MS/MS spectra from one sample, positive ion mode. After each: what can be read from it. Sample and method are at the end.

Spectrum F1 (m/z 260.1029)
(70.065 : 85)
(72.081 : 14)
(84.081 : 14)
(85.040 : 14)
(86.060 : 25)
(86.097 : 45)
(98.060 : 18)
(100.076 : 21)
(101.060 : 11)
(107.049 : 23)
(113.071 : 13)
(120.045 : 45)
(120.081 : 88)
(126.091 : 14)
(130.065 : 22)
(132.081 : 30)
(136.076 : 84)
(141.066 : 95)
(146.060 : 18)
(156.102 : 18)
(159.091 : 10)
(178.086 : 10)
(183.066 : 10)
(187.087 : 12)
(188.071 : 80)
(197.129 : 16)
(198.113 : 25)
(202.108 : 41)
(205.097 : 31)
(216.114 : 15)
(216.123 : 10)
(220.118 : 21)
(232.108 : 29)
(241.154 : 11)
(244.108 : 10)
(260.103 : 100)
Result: Ion formula C13H14N3O3+; adduct and structure open. Another ion of the same compound would help confirm this. Confidence 0.94. Retention 1.8 min.
Fragment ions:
  70.065: C4H8N+ loss of C9H6N2O3
  84.081: C5H10N+ loss of C8H4N2O3
  85.040: C3H5N2O+ loss of C10H9NO2
  86.060: C4H8NO+ loss of C9H6N2O2
  98.060: C5H8NO+ loss of C8H6N2O2
  100.076: C5H10NO+ loss of C8H4N2O2
  101.060: C5H9O2+ loss of C8H5N3O
  107.049: C7H7O+ loss of C6H7N3O2
  113.071: C5H9N2O+ loss of C8H5NO2
  120.045: C7H6NO+ loss of C6H8N2O2
  120.081: C8H10N+ loss of C5H4N2O3
  130.065: C9H8N+ loss of C4H6N2O3
  132.081: C9H10N+ loss of C4H4N2O3
  136.076: C8H10NO+ loss of C5H4N2O2
  141.066: C6H9N2O2+ loss of C7H5NO
  146.060: C9H8NO+ loss of C4H6N2O2
  159.091: C10H11N2+ loss of C3H3NO3
  178.086: C10H12NO2+ loss of C3H2N2O
  187.087: C11H11N2O+ loss of C2H3NO2
  188.071: C11H10NO2+ loss of C2H4N2O
  205.097: C11H13N2O2+ loss of C2HNO
  216.114: C12H14N3O+ loss of CO2
  232.108: C12H14N3O2+ loss of CO
  260.103: C13H14N3O3+ precursor

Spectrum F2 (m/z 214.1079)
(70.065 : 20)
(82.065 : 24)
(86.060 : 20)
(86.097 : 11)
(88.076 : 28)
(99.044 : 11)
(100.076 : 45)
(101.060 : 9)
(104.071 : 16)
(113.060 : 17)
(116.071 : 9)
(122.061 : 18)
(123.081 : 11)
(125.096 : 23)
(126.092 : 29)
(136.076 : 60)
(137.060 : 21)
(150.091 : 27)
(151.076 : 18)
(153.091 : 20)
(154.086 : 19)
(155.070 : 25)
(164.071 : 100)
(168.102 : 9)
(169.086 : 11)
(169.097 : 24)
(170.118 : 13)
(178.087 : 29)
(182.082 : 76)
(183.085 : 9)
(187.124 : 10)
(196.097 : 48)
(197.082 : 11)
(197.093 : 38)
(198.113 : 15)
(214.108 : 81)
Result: Likely formula C10H15NO4 ([M+H]+, ion C10H16NO4+). Confidence 0.89. Retention 1.8 min.
Fragment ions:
  70.065: C4H8N+ loss of C6H8O4
  82.065: C5H8N+ loss of C5H8O4
  86.060: C4H8NO+ loss of C6H8O3
  86.097: C5H12N+ loss of C5H4O4
  88.076: C4H10NO+ loss of C6H6O3
  99.044: C5H7O2+ loss of C5H9NO2
  100.076: C5H10NO+ loss of C5H6O3
  101.060: C5H9O2+ loss of C5H7NO2
  104.071: C4H10NO2+ loss of C6H6O2
  113.060: C6H9O2+ loss of C4H7NO2
  116.071: C5H10NO2+ loss of C5H6O2
  122.061: C7H8NO+ loss of C3H8O3
  123.081: C8H11O+ loss of C2H5NO3
  125.096: C8H13O+ loss of C2H3NO3
  126.092: C7H12NO+ loss of C3H4O3
  136.076: C8H10NO+ loss of C2H6O3
  137.060: C8H9O2+ loss of C2H7NO2
  150.091: C9H12NO+ loss of CH2O2 + H2O
  151.076: C9H11O2+ loss of CH5NO2
  153.091: C9H13O2+ loss of CH3NO2
  154.086: C8H12NO2+ loss of C2H4O2
  155.070: C8H11O3+ loss of C2H5NO
  164.071: C9H10NO2+ loss of CH6O2
  168.102: C9H14NO2+ loss of CH2O2
  169.086: C9H13O3+ loss of CH3NO
  170.118: C9H16NO2+ loss of CO2
  178.087: C10H12NO2+ loss of 2 H2O
  182.082: C9H12NO3+ loss of CH4O
  196.097: C10H14NO3+ loss of H2O
  197.082: C10H13O4+ loss of NH3
  214.108: C10H16NO4+ precursor

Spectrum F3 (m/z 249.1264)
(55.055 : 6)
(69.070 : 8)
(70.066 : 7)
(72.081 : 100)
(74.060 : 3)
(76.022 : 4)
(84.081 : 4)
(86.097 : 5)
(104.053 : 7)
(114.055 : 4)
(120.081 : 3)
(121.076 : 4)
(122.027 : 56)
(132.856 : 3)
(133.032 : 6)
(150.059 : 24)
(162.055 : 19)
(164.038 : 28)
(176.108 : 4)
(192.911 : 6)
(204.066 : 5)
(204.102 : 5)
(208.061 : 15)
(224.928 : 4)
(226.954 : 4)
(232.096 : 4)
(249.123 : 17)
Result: Likely formula C10H20N2O3S ([M+H]+, ion C10H21N2O3S+). Confidence 0.95. Retention 1.8 min.
Fragment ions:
  55.055: C4H7+ loss of C6H14N2O3S
  69.070: C5H9+ loss of C5H12N2O3S
  70.066: C4H8N+ loss of C6H13NO3S
  72.081: C4H10N+ loss of C6H11NO3S
  86.097: C5H12N+ loss of C5H9NO3S
  104.053: C4H10NS+ loss of C6H11NO3
  114.055: C5H8NO2+ loss of C5H13NOS
  121.076: C7H9N2+ loss of C3H12O3S
  122.027: C3H8NO2S+ loss of C7H13NO
  133.032: C5H9O2S+ loss of C5H12N2O
  150.059: C5H12NO2S+ loss of C5H9NO
  164.038: C5H10NO3S+ loss of C5H11N
Chance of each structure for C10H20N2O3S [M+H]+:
  CSCCC(NC(=O)C(N)C(C)C)C(=O)O, p=0.28
  other, p=0.72

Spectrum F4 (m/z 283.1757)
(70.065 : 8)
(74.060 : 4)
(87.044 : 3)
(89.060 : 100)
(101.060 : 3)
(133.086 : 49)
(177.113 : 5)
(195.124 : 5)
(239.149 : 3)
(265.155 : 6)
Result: Formula C12H26O7, ion [M+H]+. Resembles Hexaethylene glycol (C(CO)OCCOCCOCCOCCOCCO) but not peak for peak; possibly an isomer. Retention 1.9 min.
Fragment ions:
  87.044: C4H7O2+ loss of C8H20O5
  89.060: C4H9O2+ loss of C8H18O5
  133.086: C6H13O3+ loss of C6H14O4
  177.113: C8H17O4+ loss of C4H10O3
  195.124: C8H19O5+ loss of C4H8O2
  239.149: C10H23O6+ loss of C2H4O

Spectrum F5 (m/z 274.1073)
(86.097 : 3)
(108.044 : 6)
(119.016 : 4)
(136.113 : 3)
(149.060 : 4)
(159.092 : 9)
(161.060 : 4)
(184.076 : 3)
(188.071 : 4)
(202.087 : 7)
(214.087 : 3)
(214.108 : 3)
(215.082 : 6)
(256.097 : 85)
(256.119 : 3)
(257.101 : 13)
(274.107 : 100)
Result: Likely formula C15H15NO4 ([M+H]+, ion C15H16NO4+). Confidence 0.72. Retention 2.0 min.
Fragment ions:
  108.044: C6H6NO+ loss of C9H10O3
  149.060: C9H9O2+ loss of C6H7NO2
  161.060: C10H9O2+ loss of C5H7NO2
  184.076: C12H10NO+ loss of C3H6O3
  188.071: C11H10NO2+ loss of C4H6O2
  202.087: C12H12NO2+ loss of C3H4O2
  256.097: C15H14NO3+ loss of H2O
  274.107: C15H16NO4+ precursor

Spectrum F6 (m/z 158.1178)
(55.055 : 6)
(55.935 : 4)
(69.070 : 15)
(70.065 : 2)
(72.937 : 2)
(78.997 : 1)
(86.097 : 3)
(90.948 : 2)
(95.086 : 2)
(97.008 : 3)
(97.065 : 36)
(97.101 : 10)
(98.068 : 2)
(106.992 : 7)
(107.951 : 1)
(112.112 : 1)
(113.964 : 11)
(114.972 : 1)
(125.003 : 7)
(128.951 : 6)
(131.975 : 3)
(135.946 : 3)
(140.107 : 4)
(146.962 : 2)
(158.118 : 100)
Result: Ion formula C8H16NO2+; adduct and structure open. Confidence 1.00. Retention 2.1 min.
Fragment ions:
  55.055: C4H7+ loss of C4H9NO2
  69.070: C5H9+ loss of C3H7NO2
  70.065: C4H8N+ loss of C4H8O2
  86.097: C5H12N+ loss of C3H4O2
  95.086: C7H11+ loss of CH5NO2
  97.065: C6H9O+ loss of C2H7NO
  97.101: C7H13+ loss of CH3NO2
  112.112: C7H14N+ loss of CH2O2
  140.107: C8H14NO+ loss of H2O
  158.118: C8H16NO2+ precursor

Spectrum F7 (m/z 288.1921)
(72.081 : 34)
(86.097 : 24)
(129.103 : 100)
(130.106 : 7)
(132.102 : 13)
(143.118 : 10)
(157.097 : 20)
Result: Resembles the [M+H]+ spectrum of ValylIsoleucine (CCC(C)C(NC(=O)C(N)C(C)C)C(=O)O, m/z 231.1703); the precursor differs by +C2H3NO. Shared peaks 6, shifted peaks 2. Formula C13H25N3O4, [M+H]+. Treat the relationship as a lead only. Retention 2.1 min.
Fragment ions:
  72.081: C4H10N+
  86.097: C5H12N+
  129.103: C6H13N2O+ loss of C7H13NO3
  132.102: C6H14NO2+ loss of C7H12N2O2
  143.118: C7H15N2O+ loss of C6H11NO3

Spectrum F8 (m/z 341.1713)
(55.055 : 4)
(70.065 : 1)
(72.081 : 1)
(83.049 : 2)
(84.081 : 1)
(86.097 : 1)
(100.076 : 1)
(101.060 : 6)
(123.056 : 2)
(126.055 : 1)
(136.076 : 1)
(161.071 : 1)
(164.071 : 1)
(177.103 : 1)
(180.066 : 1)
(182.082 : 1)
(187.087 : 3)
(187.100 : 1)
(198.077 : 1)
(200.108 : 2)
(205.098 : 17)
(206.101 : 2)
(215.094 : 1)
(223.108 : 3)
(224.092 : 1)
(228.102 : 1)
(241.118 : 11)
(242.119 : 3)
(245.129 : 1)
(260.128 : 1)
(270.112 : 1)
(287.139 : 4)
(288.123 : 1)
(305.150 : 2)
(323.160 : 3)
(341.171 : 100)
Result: Likely formula C16H24N2O6 ([M+H]+, ion C16H25N2O6+). Confidence 0.75. Retention 2.2 min.
Fragment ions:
  55.055: C4H7+
  70.065: C4H8N+
  72.081: C4H10N+
  83.049: C5H7O+
  84.081: C5H10N+
  86.097: C5H12N+
  100.076: C5H10NO+
  101.060: C5H9O2+
  123.056: C6H7N2O+
  126.055: C6H8NO2+
  164.071: C9H10NO2+ loss of C7H15NO4
  177.103: C10H13N2O+ loss of C6H12O5
  180.066: C9H10NO3+ loss of C7H15NO3
  187.087: C11H11N2O+ loss of C5H14O5
  198.077: C9H12NO4+ loss of C7H13NO2
  200.108: C13H14NO+ loss of C3H11NO5
  205.098: C11H13N2O2+ loss of C5H12O4
  223.108: C11H15N2O3+ loss of C5H10O3
  228.102: C14H14NO2+ loss of C2H11NO4
  241.118: C11H17N2O4+ loss of C5H8O2
  245.129: C14H17N2O2+ loss of C2H8O4
  270.112: C16H16NO3+ loss of H9NO3
  287.139: C16H19N2O3+ loss of 3 H2O
  288.123: C16H18NO4+ loss of 2 H2O + NH3
  305.150: C16H21N2O4+ loss of 2 H2O
  323.160: C16H23N2O5+ loss of H2O
  341.171: C16H25N2O6+ precursor

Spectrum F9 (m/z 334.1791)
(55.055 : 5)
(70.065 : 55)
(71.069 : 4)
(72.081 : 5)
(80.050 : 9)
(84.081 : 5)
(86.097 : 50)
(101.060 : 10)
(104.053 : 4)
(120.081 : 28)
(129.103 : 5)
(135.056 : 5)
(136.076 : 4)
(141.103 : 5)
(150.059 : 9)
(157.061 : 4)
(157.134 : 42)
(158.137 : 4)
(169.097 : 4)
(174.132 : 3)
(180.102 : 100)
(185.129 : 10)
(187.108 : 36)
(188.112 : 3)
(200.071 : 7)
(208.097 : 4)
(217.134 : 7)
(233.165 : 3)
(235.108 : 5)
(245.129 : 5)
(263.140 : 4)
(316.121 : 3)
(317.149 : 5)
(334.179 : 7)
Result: Likely formula C14H27N3O4S ([M+H]+, ion C14H28N3O4S+). Confidence 0.97. Retention 2.2 min.
Fragment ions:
  55.055: C4H7+
  70.065: C4H8N+
  72.081: C4H10N+
  80.050: C5H6N+
  84.081: C5H10N+
  86.097: C5H12N+
  101.060: C5H9O2+
  120.081: C8H10N+
  129.103: C6H13N2O+
  135.056: C7H7N2O+ loss of C7H21NO3S
  141.103: C7H13N2O+ loss of C7H15NO3S
  150.059: C5H12NO2S+ loss of C9H16N2O2
  157.061: C6H9N2O3+ loss of C8H19NOS
  157.134: C8H17N2O+ loss of C6H11NO3S
  180.102: C10H14NO2+ loss of C4H14N2O2S
  185.129: C9H17N2O2+ loss of C5H11NO2S
  187.108: C8H15N2O3+ loss of C6H13NOS
  200.071: C4H14N3O4S+ loss of C10H14
  208.097: C11H14NO3+ loss of C3H14N2OS
  217.134: C13H17N2O+ loss of CH11NO3S
  334.179: C14H28N3O4S+ precursor

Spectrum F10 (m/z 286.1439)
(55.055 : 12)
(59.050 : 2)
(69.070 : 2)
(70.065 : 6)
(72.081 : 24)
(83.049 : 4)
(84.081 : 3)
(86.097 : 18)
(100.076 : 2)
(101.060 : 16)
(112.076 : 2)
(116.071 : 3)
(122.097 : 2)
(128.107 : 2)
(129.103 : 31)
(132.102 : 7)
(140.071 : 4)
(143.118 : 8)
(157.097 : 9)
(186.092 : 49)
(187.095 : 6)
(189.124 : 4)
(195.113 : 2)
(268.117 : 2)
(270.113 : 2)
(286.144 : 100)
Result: Ion formula C17H20NO3+; adduct and structure open. Confidence 0.99. Retention 2.2 min.
Fragment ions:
  55.055: C4H7+
  69.070: C5H9+
  70.065: C4H8N+
  72.081: C4H10N+
  83.049: C5H7O+
  84.081: C5H10N+
  86.097: C5H12N+
  100.076: C5H10NO+ loss of C12H10O2
  101.060: C5H9O2+ loss of C12H11NO
  112.076: C6H10NO+ loss of C11H10O2
  116.071: C5H10NO2+ loss of C12H10O
  128.107: C7H14NO+ loss of C10H6O2
  132.102: C6H14NO2+ loss of C11H6O
  140.071: C7H10NO2+ loss of C10H10O
  186.092: C12H12NO+ loss of C5H8O2
  286.144: C17H20NO3+ precursor

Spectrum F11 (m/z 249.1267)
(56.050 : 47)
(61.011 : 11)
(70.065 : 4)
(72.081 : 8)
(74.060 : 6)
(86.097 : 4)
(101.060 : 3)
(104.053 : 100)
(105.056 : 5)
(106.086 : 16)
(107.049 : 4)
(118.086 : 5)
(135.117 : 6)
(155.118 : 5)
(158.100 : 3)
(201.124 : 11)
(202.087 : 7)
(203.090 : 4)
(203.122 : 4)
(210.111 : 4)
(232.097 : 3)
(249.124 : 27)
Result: Ion formula C10H21N2O3S+; adduct and structure open. Confidence 1.00. Retention 2.2 min.
Fragment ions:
  56.050: C3H6N+ loss of C7H15NO3S
  61.011: C2H5S+ loss of C8H16N2O3
  72.081: C4H10N+ loss of C6H11NO3S
  74.060: C3H8NO+ loss of C7H13NO2S
  86.097: C5H12N+ loss of C5H9NO3S
  104.053: C4H10NS+ loss of C6H11NO3
  106.086: C4H12NO2+ loss of C6H9NOS
  118.086: C5H12NO2+ loss of C5H9NOS
  135.117: C10H15+ loss of H6N2O3S
  155.118: C8H15N2O+ loss of C2H6O2S
  201.124: C9H17N2O3+ loss of CH4S

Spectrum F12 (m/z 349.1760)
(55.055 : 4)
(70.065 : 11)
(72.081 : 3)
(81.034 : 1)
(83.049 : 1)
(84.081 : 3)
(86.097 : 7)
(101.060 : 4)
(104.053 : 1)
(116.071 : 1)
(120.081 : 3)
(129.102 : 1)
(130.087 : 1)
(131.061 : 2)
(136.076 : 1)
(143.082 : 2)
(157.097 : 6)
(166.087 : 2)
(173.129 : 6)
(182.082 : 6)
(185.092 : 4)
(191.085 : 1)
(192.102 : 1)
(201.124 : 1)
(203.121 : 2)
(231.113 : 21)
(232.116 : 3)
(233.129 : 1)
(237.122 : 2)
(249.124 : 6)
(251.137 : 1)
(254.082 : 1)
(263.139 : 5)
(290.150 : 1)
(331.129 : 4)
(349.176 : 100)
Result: Tentative composition C18H25N2O5+. Confidence 0.81. Retention 2.2 min.
Fragment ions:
  55.055: C4H7+
  70.065: C4H8N+
  72.081: C4H10N+
  81.034: C5H5O+
  83.049: C5H7O+
  84.081: C5H10N+
  86.097: C5H12N+
  101.060: C5H9O2+
  116.071: C5H10NO2+
  120.081: C8H10N+
  129.102: C6H13N2O+
  130.087: C6H12NO2+
  131.061: C8H7N2+
  136.076: C8H10NO+
  143.082: C6H11N2O2+
  157.097: C7H13N2O2+ loss of C11H12O3
  166.087: C9H12NO2+ loss of C9H13NO3
  173.129: C8H17N2O2+ loss of C10H8O3
  182.082: C9H12NO3+ loss of C9H13NO2
  185.092: C8H13N2O3+ loss of C10H12O2
  191.085: C15H11+ loss of C3H14N2O5
  192.102: C11H14NO2+ loss of C7H11NO3
  201.124: C9H17N2O3+ loss of C9H8O2
  231.113: C13H15N2O2+ loss of C5H10O3
  233.129: C13H17N2O2+ loss of C5H8O3
  249.124: C13H17N2O3+ loss of C5H8O2
  254.082: C15H12NO3+ loss of C3H13NO2
  263.139: C14H19N2O3+ loss of C4H6O2
  349.176: C18H25N2O5+ precursor

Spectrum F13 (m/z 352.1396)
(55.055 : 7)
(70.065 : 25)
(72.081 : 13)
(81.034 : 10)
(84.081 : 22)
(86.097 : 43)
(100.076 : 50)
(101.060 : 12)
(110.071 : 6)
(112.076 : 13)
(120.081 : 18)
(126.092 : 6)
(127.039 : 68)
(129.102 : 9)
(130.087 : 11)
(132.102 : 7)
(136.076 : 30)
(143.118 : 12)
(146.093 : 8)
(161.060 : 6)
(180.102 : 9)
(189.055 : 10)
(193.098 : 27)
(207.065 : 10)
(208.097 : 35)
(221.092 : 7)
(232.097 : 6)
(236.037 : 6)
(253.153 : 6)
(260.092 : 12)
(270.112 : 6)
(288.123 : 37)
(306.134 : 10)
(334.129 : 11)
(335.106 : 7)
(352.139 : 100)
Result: Likely formula C17H21NO7 ([M+H]+, ion C17H22NO7+). Confidence 0.93. Retention 2.3 min.
Fragment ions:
  55.055: C4H7+
  70.065: C4H8N+
  72.081: C4H10N+
  81.034: C5H5O+
  84.081: C5H10N+
  86.097: C5H12N+
  100.076: C5H10NO+
  101.060: C5H9O2+
  112.076: C6H10NO+
  120.081: C8H10N+
  126.092: C7H12NO+
  127.039: C6H7O3+
  130.087: C6H12NO2+
  132.102: C6H14NO2+
  136.076: C8H10NO+
  161.060: C10H9O2+ loss of C7H13NO5
  180.102: C10H14NO2+ loss of C7H8O5
  189.055: C11H9O3+ loss of C6H13NO4
  207.065: C11H11O4+ loss of C6H11NO3
  208.097: C11H14NO3+ loss of C6H8O4
  232.097: C13H14NO3+ loss of C4H8O4
  260.092: C14H14NO4+ loss of C3H8O3
  288.123: C16H18NO4+ loss of CH2O2 + H2O
  306.134: C16H20NO5+ loss of CH2O2
  334.129: C17H20NO6+ loss of H2O
  352.139: C17H22NO7+ precursor

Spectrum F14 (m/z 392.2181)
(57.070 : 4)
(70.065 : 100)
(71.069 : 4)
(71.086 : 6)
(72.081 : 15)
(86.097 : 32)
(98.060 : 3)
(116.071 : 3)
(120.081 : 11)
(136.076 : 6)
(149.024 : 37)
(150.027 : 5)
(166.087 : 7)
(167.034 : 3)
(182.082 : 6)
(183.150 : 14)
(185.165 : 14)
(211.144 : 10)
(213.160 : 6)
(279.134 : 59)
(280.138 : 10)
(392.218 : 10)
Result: Likely formula C20H29N3O5 ([M+H]+, ion C20H30N3O5+). Confidence 0.94. Retention 2.4 min.
Fragment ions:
  57.070: C4H9+
  70.065: C4H8N+
  71.086: C5H11+
  72.081: C4H10N+
  86.097: C5H12N+
  120.081: C8H10N+
  136.076: C8H10NO+
  149.024: C8H5O3+
  166.087: C9H12NO2+
  182.082: C9H12NO3+
  183.150: C10H19N2O+
  185.165: C10H21N2O+
  211.144: C11H19N2O2+ loss of C9H11NO3
  213.160: C11H21N2O2+ loss of C9H9NO3
  279.134: C14H19N2O4+ loss of C6H11NO
  392.218: C20H30N3O5+ precursor
Chance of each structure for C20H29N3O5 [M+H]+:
  Leu-Pro-Tyr, CC(C)CC(N)C(=O)N1CCCC1C(=O)NC(Cc1ccc(O)cc1)C(=O)O, p=0.06
  Ile-Pro-Tyr, CCC(C)C(N)C(=O)N1CCCC1C(=O)NC(Cc1ccc(O)cc1)C(=O)O, p=0.03
  Leu-Tyr-Pro, CC(C)CC(N)C(=O)NC(Cc1ccc(O)cc1)C(=O)N1CCCC1C(=O)O, p=0.03
  other, p=0.88

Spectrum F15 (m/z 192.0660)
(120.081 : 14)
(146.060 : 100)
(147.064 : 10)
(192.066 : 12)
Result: Likely formula C10H9NO3 ([M+H]+, ion C10H10NO3+). Confidence 0.98. Retention 2.4 min.
Fragment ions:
  120.081: C8H10N+ loss of C2O3
  146.060: C9H8NO+ loss of CH2O2
  192.066: C10H10NO3+ precursor
Chance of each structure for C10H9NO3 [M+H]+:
  (2-oxo-2,3-dihydro-1H-indol-3-yl)acetic acid, O=C(O)CC1C(O)=Nc2ccccc21, p=0.22
  3-oxo-2,4-dihydro-1H-quinoline-2-carboxylic acid, O=C(O)C1Nc2ccccc2CC1=O, p=0.06
  2-oxo-1,2,3,4-tetrahydroquinoline-4-carboxylic acid, O=C(O)C1CC(O)=Nc2ccccc21, p=0.03
  5-hydroxyindole-3-acetic acid, O=C(O)Cc1c[nH]c2ccc(O)cc12, p=0.03
  other, p=0.66

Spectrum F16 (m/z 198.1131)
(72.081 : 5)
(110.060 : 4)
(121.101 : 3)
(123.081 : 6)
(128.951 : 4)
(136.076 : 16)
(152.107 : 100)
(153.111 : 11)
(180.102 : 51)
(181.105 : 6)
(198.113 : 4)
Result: Likely formula C10H15NO3 ([M+H]+, ion C10H16NO3+). Confidence 0.73. Retention 2.4 min.
Fragment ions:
  72.081: C4H10N+ loss of C6H6O3
  123.081: C8H11O+ loss of C2H5NO2
  136.076: C8H10NO+ loss of C2H6O2
  152.107: C9H14NO+ loss of CH2O2
  180.102: C10H14NO2+ loss of H2O
  198.113: C10H16NO3+ precursor

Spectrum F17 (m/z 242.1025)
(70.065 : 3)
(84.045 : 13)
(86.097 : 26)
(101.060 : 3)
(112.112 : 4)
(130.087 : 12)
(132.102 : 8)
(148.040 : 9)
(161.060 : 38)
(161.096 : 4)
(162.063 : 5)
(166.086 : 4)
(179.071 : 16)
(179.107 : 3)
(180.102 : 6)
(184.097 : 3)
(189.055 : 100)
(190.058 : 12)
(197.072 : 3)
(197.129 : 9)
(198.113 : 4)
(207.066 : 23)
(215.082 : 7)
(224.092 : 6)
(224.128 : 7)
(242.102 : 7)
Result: Ion formula C11H16NO5+; adduct and structure open. Confidence 1.00. Retention 2.4 min.
Fragment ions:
  161.060: C10H9O2+ loss of CH7NO3
  166.086: C9H12NO2+ loss of C2H4O3
  179.071: C10H11O3+ loss of CH5NO2
  180.102: C10H14NO2+ loss of CH2O3
  189.055: C11H9O3+ loss of 2 H2O + NH3
  198.113: C10H16NO3+ loss of CO2
  207.066: C11H11O4+ loss of H2O + NH3
  224.092: C11H14NO4+ loss of H2O
  242.102: C11H16NO5+ precursor

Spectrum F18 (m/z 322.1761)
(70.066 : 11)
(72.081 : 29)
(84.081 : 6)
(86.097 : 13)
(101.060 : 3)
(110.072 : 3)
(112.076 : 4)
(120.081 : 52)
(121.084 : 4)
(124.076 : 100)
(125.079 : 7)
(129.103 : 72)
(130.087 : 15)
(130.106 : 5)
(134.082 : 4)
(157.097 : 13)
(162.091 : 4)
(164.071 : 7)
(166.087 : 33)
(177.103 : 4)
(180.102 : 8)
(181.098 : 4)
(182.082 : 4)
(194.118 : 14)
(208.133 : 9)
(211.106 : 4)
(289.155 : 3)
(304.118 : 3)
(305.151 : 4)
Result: Likely formula C16H23N3O4 ([M+H]+, ion C16H24N3O4+). Confidence 0.98. Retention 2.4 min.
Fragment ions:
  70.066: C4H8N+
  72.081: C4H10N+
  84.081: C5H10N+
  86.097: C5H12N+
  120.081: C8H10N+
  124.076: C7H10NO+ loss of C9H14N2O3
  129.103: C6H13N2O+ loss of C10H11NO3
  130.087: C6H12NO2+ loss of C10H12N2O2
  157.097: C7H13N2O2+ loss of C9H11NO2
  164.071: C9H10NO2+ loss of C7H14N2O2
  166.087: C9H12NO2+ loss of C7H12N2O2
  180.102: C10H14NO2+ loss of C6H10N2O2
  182.082: C9H12NO3+ loss of C7H12N2O
  194.118: C11H16NO2+ loss of C5H8N2O2
  208.133: C12H18NO2+ loss of C4H6N2O2

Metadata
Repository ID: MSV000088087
